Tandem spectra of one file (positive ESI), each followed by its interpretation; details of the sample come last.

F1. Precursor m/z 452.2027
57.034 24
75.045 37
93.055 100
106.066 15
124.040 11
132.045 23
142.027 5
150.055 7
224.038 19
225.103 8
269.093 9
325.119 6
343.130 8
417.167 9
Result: C21H30N3O8+; most likely C21H26N2O8 as [M+NH4]+. No structure assigned. Likely class: Benzene and substituted derivatives. Eluted at 10.8 min.
Structure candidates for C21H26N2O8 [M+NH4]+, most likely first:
O=C(Nc1ccc(Cc2ccc(NC(=O)OCC(O)CO)cc2)cc1)OCC(O)CO (in silico) 21%
O=C(Nc1ccc(Cc2ccc(NC(=O)OC(CO)CO)cc2)cc1)OC(CO)CO 6%
none of these 73%
Peaks:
417.167 C21H25N2O7+ loss of H2O + NH3
343.130 C18H19N2O5+
325.119 C18H17N2O4+
225.103 C14H13N2O+
150.055 C8H8NO2+
132.045 C8H6NO+
124.040 C6H6NO2+
106.066 C7H8N+
93.055 C3H9O3+
75.045 C3H7O2+
57.034 C3H5O+

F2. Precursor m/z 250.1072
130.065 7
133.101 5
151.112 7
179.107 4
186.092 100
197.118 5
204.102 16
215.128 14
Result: Best ion formula, uncertain: C13H16NO4+. Eluted at 10.8 min.
Peaks:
204.102 C12H14NO2+ loss of CH2O2
186.092 C12H12NO+ loss of CH2O2 + H2O
179.107 C11H15O2+ loss of C2HNO2
151.112 C10H15O+ loss of C3HNO3
133.101 C10H13+
130.065 C9H8N+

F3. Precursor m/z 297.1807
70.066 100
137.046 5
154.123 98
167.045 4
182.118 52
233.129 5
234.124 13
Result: C15H25N2O4+; most likely C15H24N2O4 as [M+H]+. No structure assigned. Eluted at 10.8 min.
Peaks:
233.129 C13H17N2O2+ loss of C2H8O2
182.118 C10H16NO2+
167.045 C7H7N2O3+
154.123 C9H16NO+
70.066 C4H8N+

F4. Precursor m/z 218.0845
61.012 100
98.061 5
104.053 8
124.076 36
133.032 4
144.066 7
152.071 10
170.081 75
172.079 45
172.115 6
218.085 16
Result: C9H16NO3S+; most likely C9H15NO3S as [M+H]+. No structure assigned. Eluted at 10.8 min.
Peaks:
218.085 C9H16NO3S+ precursor
172.079 C8H14NOS+ loss of CH2O2
170.081 C8H12NO3+ loss of CH4S
152.071 C8H10NO2+ loss of CH6OS
144.066 C6H10NO3+ loss of C3H6S
133.032 C5H9O2S+ loss of C4H7NO
124.076 C7H10NO+ loss of C2H6O2S
104.053 C4H10NS+
98.061 C5H8NO+
61.012 C2H5S+

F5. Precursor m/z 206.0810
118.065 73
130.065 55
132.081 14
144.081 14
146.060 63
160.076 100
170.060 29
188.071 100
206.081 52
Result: Indolelactic acid, C11H11NO3, [M+H]+, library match (level 2). SMILES O=C(O)C(O)Cc1c[nH]c2ccccc12. (Organoheterocyclic compounds > Indoles and derivatives). Eluted at 10.8 min.
Peaks:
206.081 C11H12NO3+ precursor
188.071 C11H10NO2+ loss of H2O
170.060 C11H8NO+ loss of 2 H2O
160.076 C10H10NO+ loss of CH2O2
146.060 C9H8NO+ loss of C2H4O2
144.081 C10H10N+ loss of CH2O3
132.081 C9H10N+ (piece *Cc1c[nH]c2ccccc12)
130.065 C9H8N+ indolylmethyl (quinolinium)
118.065 C8H8N+ (piece *c1c[nH]c2ccccc12)

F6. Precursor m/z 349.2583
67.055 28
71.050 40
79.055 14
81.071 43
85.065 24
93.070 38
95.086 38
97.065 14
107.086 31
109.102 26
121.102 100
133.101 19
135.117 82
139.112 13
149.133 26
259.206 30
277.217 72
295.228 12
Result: C18H37O6+; most likely C18H36O6 as [M+H]+. No structure assigned. Likely class: Fatty Acyls. Eluted at 10.8 min.
Structure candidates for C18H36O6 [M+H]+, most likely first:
9,10,12,13-Tetrahydroxyoctadecanoic acid, CCCCCC(O)C(O)CC(O)C(O)CCCCCCCC(=O)O 19%
O=C(O)CCCCCCCC(O)CCC(O)C(O)CCCCCO (in silico) 5%
none of these 76%
Peaks:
295.228 C18H31O3+ loss of 3 H2O
277.217 C18H29O2+ loss of H8O4
259.206 C18H27O+ loss of H10O5
149.133 C11H17+
139.112 C9H15O+
135.117 C10H15+
133.101 C10H13+
121.102 C9H13+
109.102 C8H13+
107.086 C8H11+
97.065 C6H9O+
95.086 C7H11+
93.070 C7H9+
85.065 C5H9O+
81.071 C6H9+
79.055 C6H7+
71.050 C4H7O+
67.055 C5H7+

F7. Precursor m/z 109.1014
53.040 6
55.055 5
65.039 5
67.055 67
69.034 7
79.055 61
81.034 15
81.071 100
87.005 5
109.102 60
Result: Composition C8H13+; not identified further. Eluted at 10.8 min.
Peaks:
109.102 C8H13+ precursor
81.071 C6H9+ loss of C2H4
79.055 C6H7+ loss of C2H6
67.055 C5H7+ loss of C3H6
65.039 C5H5+ loss of C3H8
55.055 C4H7+ loss of C4H6
53.040 C4H5+ loss of C4H8

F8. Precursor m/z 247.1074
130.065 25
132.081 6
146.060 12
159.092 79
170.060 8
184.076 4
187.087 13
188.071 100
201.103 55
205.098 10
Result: Putatively N-Acetyltryptophan (C13H14N2O3, [M+H]+): CC(=O)NC(Cc1c[nH]c2ccccc12)C(=O)O. (Organic acids and derivatives > Carboxylic acids and derivatives). Eluted at 10.8 min.
Peaks:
205.098 C11H13N2O2+ loss of C2H2O
201.103 C12H13N2O+ loss of CH2O2
188.071 C11H10NO2+ (piece *C(Cc1c[nH]c2ccccc12)C(=O)O)
187.087 C11H11N2O+ loss of C2H4O2
184.076 C12H10NO+ loss of CH5NO2
170.060 C11H8NO+ loss of C2H7NO2
159.092 C10H11N2+ tryptophan immonium
146.060 C9H8NO+
132.081 C9H10N+ (piece *Cc1c[nH]c2ccccc12)
130.065 C9H8N+ indolylmethyl (quinolinium)

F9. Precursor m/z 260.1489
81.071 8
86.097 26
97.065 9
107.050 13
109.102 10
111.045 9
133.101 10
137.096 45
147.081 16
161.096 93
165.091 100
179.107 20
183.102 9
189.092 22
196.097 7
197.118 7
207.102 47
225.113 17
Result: Composition C12H22NO5+; not identified further. Eluted at 10.8 min.
Peaks:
225.113 C12H17O4+ loss of H2O + NH3
207.102 C12H15O3+ loss of 2 H2O + NH3
197.118 C11H17O3+ loss of CH5NO2
196.097 C10H14NO3+ loss of C2H8O2
189.092 C12H13O2+ loss of H9NO3
183.102 C10H15O3+ loss of C2H7NO2
179.107 C11H15O2+ loss of CH7NO3
165.091 C10H13O2+ loss of C2H9NO3
161.096 C11H13O+ loss of CH9NO4
147.081 C10H11O+
137.096 C9H13O+
133.101 C10H13+
111.045 C6H7O2+
109.102 C8H13+
107.050 C7H7O+
97.065 C6H9O+
81.071 C6H9+

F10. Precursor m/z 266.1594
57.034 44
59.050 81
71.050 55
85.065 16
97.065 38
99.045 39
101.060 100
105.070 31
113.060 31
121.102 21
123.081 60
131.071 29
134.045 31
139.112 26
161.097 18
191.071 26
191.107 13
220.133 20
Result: Composition C11H24NO6+; not identified further. Eluted at 10.8 min.
Peaks:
139.112 C9H15O+
131.071 C6H11O3+
123.081 C8H11O+
121.102 C9H13+
113.060 C6H9O2+
105.070 C8H9+
101.060 C5H9O2+
99.045 C5H7O2+
97.065 C6H9O+
85.065 C5H9O+
71.050 C4H7O+
59.050 C3H7O+
57.034 C3H5O+

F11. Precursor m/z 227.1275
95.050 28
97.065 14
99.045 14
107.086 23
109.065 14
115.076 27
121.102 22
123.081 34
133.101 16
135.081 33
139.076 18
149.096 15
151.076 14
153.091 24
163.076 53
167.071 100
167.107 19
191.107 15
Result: Composition C12H19O4+; not identified further. Eluted at 10.9 min.
Peaks:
191.107 C12H15O2+ loss of 2 H2O
167.107 C10H15O2+ loss of C2H4O2
167.071 C9H11O3+ loss of C3H8O
163.076 C10H11O2+ loss of C2H8O2
153.091 C9H13O2+ loss of C3H6O2
151.076 C9H11O2+ loss of C3H8O2
149.096 C10H13O+ loss of C2H6O3
139.076 C8H11O2+ loss of C4H8O2
135.081 C9H11O+ loss of C3H8O3
133.101 C10H13+ loss of C2H6O4
123.081 C8H11O+
121.102 C9H13+
115.076 C6H11O2+
109.065 C7H9O+
107.086 C8H11+
99.045 C5H7O2+
97.065 C6H9O+
95.050 C6H7O+

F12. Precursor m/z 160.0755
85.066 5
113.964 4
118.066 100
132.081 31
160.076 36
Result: Composition C10H10NO+; not identified further. Likely class: Indoles and derivatives. Possibly formed in the source. Eluted at 10.9 min.
Peaks:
160.076 C10H10NO+ precursor
132.081 C9H10N+ loss of CO
118.066 C8H8N+ loss of C2H2O

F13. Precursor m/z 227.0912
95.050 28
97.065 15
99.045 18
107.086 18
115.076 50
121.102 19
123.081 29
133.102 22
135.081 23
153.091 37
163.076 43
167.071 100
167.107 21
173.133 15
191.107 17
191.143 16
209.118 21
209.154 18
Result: C11H15O5+; most likely C11H14O5 as [M+H]+. No structure assigned. Eluted at 10.9 min.
Peaks:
167.071 C9H11O3+ loss of C2H4O2
163.076 C10H11O2+ loss of CH2O2 + H2O
153.091 C9H13O2+ loss of C2H2O3
135.081 C9H11O+ loss of C2H4O4
123.081 C8H11O+
121.102 C9H13+
115.076 C6H11O2+
107.086 C8H11+
99.045 C5H7O2+
97.065 C6H9O+
95.050 C6H7O+

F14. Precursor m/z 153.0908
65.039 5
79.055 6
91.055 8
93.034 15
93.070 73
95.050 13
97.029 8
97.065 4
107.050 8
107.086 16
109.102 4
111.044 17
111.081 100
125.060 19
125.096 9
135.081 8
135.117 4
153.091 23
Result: Composition C9H13O2+; not identified further. Eluted at 10.9 min.
Peaks:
153.091 C9H13O2+ precursor
135.081 C9H11O+ loss of H2O
125.096 C8H13O+ loss of CO
125.060 C7H9O2+ loss of C2H4
111.081 C7H11O+ loss of C2H2O
111.044 C6H7O2+ loss of C3H6
109.102 C8H13+ loss of CO2
107.086 C8H11+ loss of CH2O2
107.050 C7H7O+ loss of C2H6O
97.065 C6H9O+ loss of C3H4O
97.029 C5H5O2+ loss of C4H8
95.050 C6H7O+ loss of C3H6O
93.070 C7H9+ loss of C2H4O2
93.034 C6H5O+ loss of C3H8O
91.055 C7H7+ loss of C2H6O2
79.055 C6H7+ loss of C3H6O2
65.039 C5H5+ loss of C4H8O2

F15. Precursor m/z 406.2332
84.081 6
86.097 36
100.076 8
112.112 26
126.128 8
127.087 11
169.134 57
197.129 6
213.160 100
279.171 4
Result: C21H32N3O5+; most likely C21H31N3O5 as [M+H]+. No structure assigned. Eluted at 10.9 min.
Peaks:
279.171 C15H23N2O3+
213.160 C11H21N2O2+
197.129 C10H17N2O2+
169.134 C9H17N2O+
127.087 C6H11N2O+
126.128 C8H16N+
112.112 C7H14N+
100.076 C5H10NO+
86.097 C5H12N+
84.081 C5H10N+

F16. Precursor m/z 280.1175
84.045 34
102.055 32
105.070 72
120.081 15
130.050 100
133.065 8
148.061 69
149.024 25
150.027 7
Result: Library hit: O=C(O)CCC(NC(=O)CCc1ccccc1)C(=O)O; C14H17NO5; [M+H]+. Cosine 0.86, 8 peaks. Eluted at 10.9 min.
Peaks:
148.061 C5H10NO4+ (piece *NC(CCC(=O)O)C(=O)O)
133.065 C9H9O+ (piece *C(=O)CCc1ccccc1)
130.050 C5H8NO3+
105.070 C8H9+ (piece *CCc1ccccc1)
102.055 C4H8NO2+
84.045 C4H6NO+

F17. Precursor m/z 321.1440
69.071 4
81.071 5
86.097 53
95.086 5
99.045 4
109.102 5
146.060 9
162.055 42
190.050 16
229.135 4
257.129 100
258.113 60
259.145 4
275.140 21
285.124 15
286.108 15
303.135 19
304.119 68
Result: Best ion formula, uncertain: C16H21N2O5+. Another ion of the same compound would help confirm this. Eluted at 10.9 min.
Peaks:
304.119 C16H18NO5+ loss of NH3
303.135 C16H19N2O4+ loss of H2O
286.108 C16H16NO4+ loss of H2O + NH3
285.124 C16H17N2O3+ loss of 2 H2O
275.140 C15H19N2O3+ loss of CH2O2
259.145 C15H19N2O2+ loss of CH2O3
258.113 C15H16NO3+ loss of CH5NO2
257.129 C15H17N2O2+ loss of CH2O2 + H2O
229.135 C14H17N2O+ loss of C2H4O4
190.050 C10H8NO3+
162.055 C9H8NO2+
146.060 C9H8NO+
109.102 C8H13+
99.045 C5H7O2+
95.086 C7H11+
86.097 C5H12N+
81.071 C6H9+
69.071 C5H9+

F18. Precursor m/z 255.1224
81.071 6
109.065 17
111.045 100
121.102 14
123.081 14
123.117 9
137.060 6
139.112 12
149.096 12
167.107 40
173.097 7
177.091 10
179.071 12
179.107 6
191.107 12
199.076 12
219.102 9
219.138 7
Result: Best ion formula, uncertain: C13H19O5+. Eluted at 10.9 min.
Peaks:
219.102 C13H15O3+ loss of 2 H2O
191.107 C12H15O2+ loss of CH2O2 + H2O
179.107 C11H15O2+ loss of C2H4O3
179.071 C10H11O3+ loss of C3H8O2
177.091 C11H13O2+ loss of C2H6O3
173.097 C12H13O+ loss of CH6O4
167.107 C10H15O2+ loss of C3H4O3
149.096 C10H13O+
139.112 C9H15O+
137.060 C8H9O2+
123.117 C9H15+
123.081 C8H11O+
121.102 C9H13+
111.045 C6H7O2+
109.065 C7H9O+
81.071 C6H9+

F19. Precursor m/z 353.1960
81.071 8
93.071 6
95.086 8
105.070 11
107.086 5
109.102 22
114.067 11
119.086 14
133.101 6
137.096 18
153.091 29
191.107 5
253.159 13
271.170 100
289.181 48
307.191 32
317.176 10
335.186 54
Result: C19H29O6+; most likely C19H28O6 as [M+H]+. No structure assigned. Eluted at 10.9 min.
Peaks:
335.186 C19H27O5+ loss of H2O
317.176 C19H25O4+ loss of 2 H2O
307.191 C18H27O4+ loss of CH2O2
289.181 C18H25O3+ loss of CH2O2 + H2O
271.170 C18H23O2+ loss of CH6O4
253.159 C18H21O+
191.107 C12H15O2+
153.091 C9H13O2+
137.096 C9H13O+
133.101 C10H13+
119.086 C9H11+
109.102 C8H13+
107.086 C8H11+
105.070 C8H9+
95.086 C7H11+
93.071 C7H9+
81.071 C6H9+

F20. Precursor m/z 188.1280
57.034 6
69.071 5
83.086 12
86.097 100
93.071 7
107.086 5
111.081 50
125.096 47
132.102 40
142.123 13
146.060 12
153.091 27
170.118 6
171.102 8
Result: Composition C9H18NO3+; not identified further. Eluted at 10.9 min.
Peaks:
171.102 C9H15O3+ loss of NH3
170.118 C9H16NO2+ loss of H2O
153.091 C9H13O2+ loss of H2O + NH3
142.123 C8H16NO+ loss of CH2O2
132.102 C6H14NO2+ loss of C3H4O
125.096 C8H13O+ loss of CH5NO2
111.081 C7H11O+ loss of C2H7NO2
107.086 C8H11+ loss of CH7NO3
93.071 C7H9+ loss of C2H9NO3
86.097 C5H12N+
83.086 C6H11+
69.071 C5H9+
57.034 C3H5O+

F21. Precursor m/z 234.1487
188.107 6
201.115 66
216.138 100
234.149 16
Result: Composition C14H20NO2+; not identified further. Likely class: Indoles and derivatives. Eluted at 10.9 min.
Peaks:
234.149 C14H20NO2+ precursor
216.138 C14H18NO+ loss of H2O
201.115 C13H15NO+•
188.107 C12H14NO+ loss of C2H6O

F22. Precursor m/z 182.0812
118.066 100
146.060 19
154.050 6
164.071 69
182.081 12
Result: C9H12NO3+; most likely C9H11NO3 as [M+H]+. No structure assigned. Eluted at 10.9 min.
Structure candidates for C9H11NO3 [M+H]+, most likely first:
Threo-3-Phenylserine, NC(C(=O)O)C(O)c1ccccc1 13%
none of these 87%
Peaks:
182.081 C9H12NO3+ precursor
164.071 C9H10NO2+ loss of H2O
154.050 C7H8NO3+ loss of C2H4
146.060 C9H8NO+ loss of 2 H2O
118.066 C8H8N+ loss of CH2O2 + H2O

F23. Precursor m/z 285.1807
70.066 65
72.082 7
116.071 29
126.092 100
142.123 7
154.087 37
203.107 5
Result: C14H25N2O4+; most likely C14H24N2O4 as [M+H]+. No structure assigned. Likely class: Carboxylic acids and derivatives. Eluted at 10.9 min.
Structure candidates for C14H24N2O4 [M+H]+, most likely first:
CCC(=O)NC(C(=O)N1CCCC1C(=O)O)C(C)CC (in silico) 9%
CCC(=O)NC(CC(C)C)C(=O)N1CCCC1C(=O)O (in silico) 4%
none of these 87%
Peaks:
203.107 C13H15O2+ loss of CH10N2O2
154.087 C8H12NO2+
142.123 C8H16NO+
126.092 C7H12NO+
116.071 C5H10NO2+
72.082 C4H10N+
70.066 C4H8N+

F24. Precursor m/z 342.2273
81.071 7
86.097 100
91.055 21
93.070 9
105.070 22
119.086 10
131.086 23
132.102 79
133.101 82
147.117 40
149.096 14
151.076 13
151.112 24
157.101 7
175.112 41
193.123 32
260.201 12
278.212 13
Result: C18H32NO5+; most likely C18H31NO5 as [M+H]+. No structure assigned. Likely class: Carboxylic acids and derivatives. Eluted at 10.9 min.
Peaks:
278.212 C17H28NO2+ loss of CH2O2 + H2O
260.201 C17H26NO+ loss of CH6O4
193.123 C12H17O2+
175.112 C12H15O+
157.101 C12H13+
151.112 C10H15O+
151.076 C9H11O2+
149.096 C10H13O+
147.117 C11H15+
133.101 C10H13+
132.102 C6H14NO2+
131.086 C10H11+
119.086 C9H11+
105.070 C8H9+
93.070 C7H9+
91.055 C7H7+
86.097 C5H12N+
81.071 C6H9+

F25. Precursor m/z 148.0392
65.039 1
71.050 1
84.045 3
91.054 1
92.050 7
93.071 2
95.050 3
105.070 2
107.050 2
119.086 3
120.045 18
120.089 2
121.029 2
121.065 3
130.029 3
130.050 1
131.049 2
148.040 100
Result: Composition C8H6NO2+; not identified further. Eluted at 10.9 min.
Peaks:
148.040 C8H6NO2+ precursor
121.029 C7H5O2+ loss of HCN
120.045 C7H6NO+ loss of CO
92.050 C6H6N+ loss of C2O2
65.039 C5H5+ loss of C3HNO2

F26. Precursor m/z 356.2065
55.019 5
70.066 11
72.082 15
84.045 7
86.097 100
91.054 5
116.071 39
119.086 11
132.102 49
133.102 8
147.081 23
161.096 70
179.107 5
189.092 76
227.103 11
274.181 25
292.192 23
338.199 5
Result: Composition C18H30NO6+; not identified further. Likely class: Carboxylic acids and derivatives. Eluted at 11.0 min.
Peaks:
338.199 C18H28NO5+ loss of H2O
292.192 C17H26NO3+ loss of CH2O2 + H2O
274.181 C17H24NO2+ loss of CH6O4
189.092 C12H13O2+
179.107 C11H15O2+
161.096 C11H13O+
147.081 C10H11O+
133.102 C10H13+
132.102 C6H14NO2+
119.086 C9H11+
116.071 C5H10NO2+
91.054 C7H7+
86.097 C5H12N+
84.045 C4H6NO+
72.082 C4H10N+
70.066 C4H8N+
55.019 C3H3O+

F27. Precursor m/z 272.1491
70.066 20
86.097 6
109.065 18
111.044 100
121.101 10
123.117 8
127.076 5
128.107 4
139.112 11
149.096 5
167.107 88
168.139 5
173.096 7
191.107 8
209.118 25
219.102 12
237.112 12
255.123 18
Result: Composition C13H22NO5+; not identified further. Eluted at 11.0 min.
Peaks:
255.123 C13H19O5+ loss of NH3
237.112 C13H17O4+ loss of H2O + NH3
219.102 C13H15O3+ loss of 2 H2O + NH3
209.118 C12H17O3+ loss of CH5NO2
191.107 C12H15O2+ loss of CH7NO3
173.096 C12H13O+ loss of CH9NO4
168.139 C10H18NO+
167.107 C10H15O2+
149.096 C10H13O+
139.112 C9H15O+
127.076 C7H11O2+
123.117 C9H15+
121.101 C9H13+
111.044 C6H7O2+
109.065 C7H9O+

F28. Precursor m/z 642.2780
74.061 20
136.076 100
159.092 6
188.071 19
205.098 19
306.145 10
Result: Composition C31H40N5O10+; not identified further. Likely class: Carboxylic acids and derivatives. Eluted at 11.0 min.
Peaks:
306.145 C15H20N3O4+
205.098 C11H13N2O2+
188.071 C11H10NO2+
159.092 C10H11N2+
136.076 C8H10NO+
74.061 C3H8NO+

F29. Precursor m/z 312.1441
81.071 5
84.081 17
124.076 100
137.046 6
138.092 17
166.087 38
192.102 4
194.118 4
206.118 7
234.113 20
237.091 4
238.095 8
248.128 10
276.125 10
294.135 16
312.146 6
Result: Composition C15H22NO6+; not identified further. Eluted at 11.0 min.
Peaks:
312.146 C15H22NO6+ precursor
294.135 C15H20NO5+ loss of H2O
276.125 C15H18NO4+ loss of 2 H2O
248.128 C14H18NO3+ loss of CH2O2 + H2O
234.113 C13H16NO3+ loss of C2H6O3
206.118 C12H16NO2+
194.118 C11H16NO2+
192.102 C11H14NO2+
166.087 C9H12NO2+
138.092 C8H12NO+
137.046 C4H9O5+
124.076 C7H10NO+
84.081 C5H10N+
81.071 C6H9+

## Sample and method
Sample origin: Mus musculus
MS platform: Q-Exactive
Preparation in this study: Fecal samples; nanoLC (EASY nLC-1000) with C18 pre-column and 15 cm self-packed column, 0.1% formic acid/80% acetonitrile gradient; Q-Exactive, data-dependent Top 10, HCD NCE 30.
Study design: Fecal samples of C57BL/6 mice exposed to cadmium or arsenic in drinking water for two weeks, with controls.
Sample: method: nanoLC Q-Exactive positive DDA; strain: C57BL/6; time: 2 weeks exposure; material: feces; medium: drinking water
Data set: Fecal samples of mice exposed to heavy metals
